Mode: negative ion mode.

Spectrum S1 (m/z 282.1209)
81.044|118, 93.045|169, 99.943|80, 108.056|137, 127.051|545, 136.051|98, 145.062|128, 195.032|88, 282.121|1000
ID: Likely formula C11H17N5O4 ([M-H]-, ion C11H16N5O4-). Likely class: Carboxylic acids and derivatives. RT 180 s. Energy setting: 57.
Structure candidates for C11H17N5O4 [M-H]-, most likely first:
- Histidylglutamine, NC(=O)CCC(NC(=O)C(N)Cc1c[nH]cn1)C(=O)O (12%)
- glutaminylhistidine, NC(=O)CCC(N)C(=O)NC(Cc1cnc[nH]1)C(=O)O (3%)
- something else (85%)
Peak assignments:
- 282.121: C11H16N5O4- (precursor)
- 145.062: C5H9N2O3-
- 136.051: C6H6N3O-
- 127.051: C5H7N2O2-
- 108.056: C5H6N3-
- 93.045: C5H5N2-
- 81.044: C4H5N2-

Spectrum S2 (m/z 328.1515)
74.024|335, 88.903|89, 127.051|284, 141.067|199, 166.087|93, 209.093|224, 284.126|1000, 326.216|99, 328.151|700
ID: Likely formula C14H23N3O6 ([M-H]-, ion C14H22N3O6-). Likely class: Polypeptides. RT 146 s. Energy setting: 57.
Structure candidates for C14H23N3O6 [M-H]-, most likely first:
- CC(C)C(NC(=O)C1CCC(=O)N1)C(=O)NC(C(=O)O)C(C)O (in silico) (16%)
- something else (84%)
Peak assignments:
- 328.151: C14H22N3O6- (precursor)
- 284.126: C12H18N3O5- loss of C2H4O
- 209.093: C10H13N2O3-
- 166.087: C9H12NO2-
- 141.067: C6H9N2O2-
- 127.051: C5H7N2O2-
- 74.024: C2H4NO2-

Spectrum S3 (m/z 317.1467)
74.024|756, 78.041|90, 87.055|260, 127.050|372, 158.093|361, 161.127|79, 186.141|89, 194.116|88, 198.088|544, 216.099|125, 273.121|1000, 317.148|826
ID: Likely formula C12H22N4O6 ([M-H]-, ion C12H21N4O6-). RT 174 s. Energy setting: 57.
Structure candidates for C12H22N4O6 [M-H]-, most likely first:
- Ala-Gln-Thr, CC(N)C(=O)NC(CCC(N)=O)C(=O)NC(C(=O)O)C(C)O (7%)
- Gln-Ala-Thr, CC(NC(=O)C(N)CCC(N)=O)C(=O)NC(C(=O)O)C(C)O (3%)
- something else (90%)
Peak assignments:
- 317.148: C12H21N4O6- (precursor)
- 273.121: C10H17N4O5- loss of C2H4O
- 198.088: C8H12N3O3-
- 194.116: C11H16NO2-
- 161.127: C7H17N2O2-
- 158.093: C6H12N3O2-
- 127.050: C5H7N2O2-
- 87.055: C3H7N2O-
- 74.024: C2H4NO2-

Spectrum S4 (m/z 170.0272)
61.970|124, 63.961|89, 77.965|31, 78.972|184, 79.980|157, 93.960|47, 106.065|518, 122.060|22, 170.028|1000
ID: The ion is C7H8NO2S-. RT 24 s. Energy setting: 57.
Peak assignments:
- 170.028: C7H8NO2S- (precursor)
- 122.060: C7H8NO- loss of OS
- 106.065: C7H8N- loss of O2S

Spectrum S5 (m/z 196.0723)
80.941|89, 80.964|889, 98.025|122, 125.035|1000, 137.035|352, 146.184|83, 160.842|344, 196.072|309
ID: Likely formula C8H11N3O3 ([M-H]-, ion C8H10N3O3-). RT 92 s. Energy setting: 57.
Peak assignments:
- 196.072: C8H10N3O3- (precursor)
- 137.035: C6H5N2O2- loss of C2H5NO
- 125.035: C5H5N2O2- loss of C3H5NO
- 98.025: C4H4NO2- loss of C4H6N2O

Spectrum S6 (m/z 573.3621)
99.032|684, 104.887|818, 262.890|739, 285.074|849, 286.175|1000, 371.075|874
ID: Likely formula C13H25N3O4 ([2M-H]-, ion C26H49N6O8-). Another ion of the same compound would help confirm this. RT 146 s. Energy setting: 57.
Peak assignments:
- 286.175: C13H24N3O4-

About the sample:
Acquired on: Thermo Q Exactive HF hybrid Orbitrap
Study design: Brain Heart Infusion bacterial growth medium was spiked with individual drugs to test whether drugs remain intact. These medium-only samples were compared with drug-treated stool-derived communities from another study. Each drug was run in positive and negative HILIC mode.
Dose: 20 µM
Treatment: Tolazamide
Run type: medium control
Material: bacterial growth medium
Medium: Brain Heart Infusion
Data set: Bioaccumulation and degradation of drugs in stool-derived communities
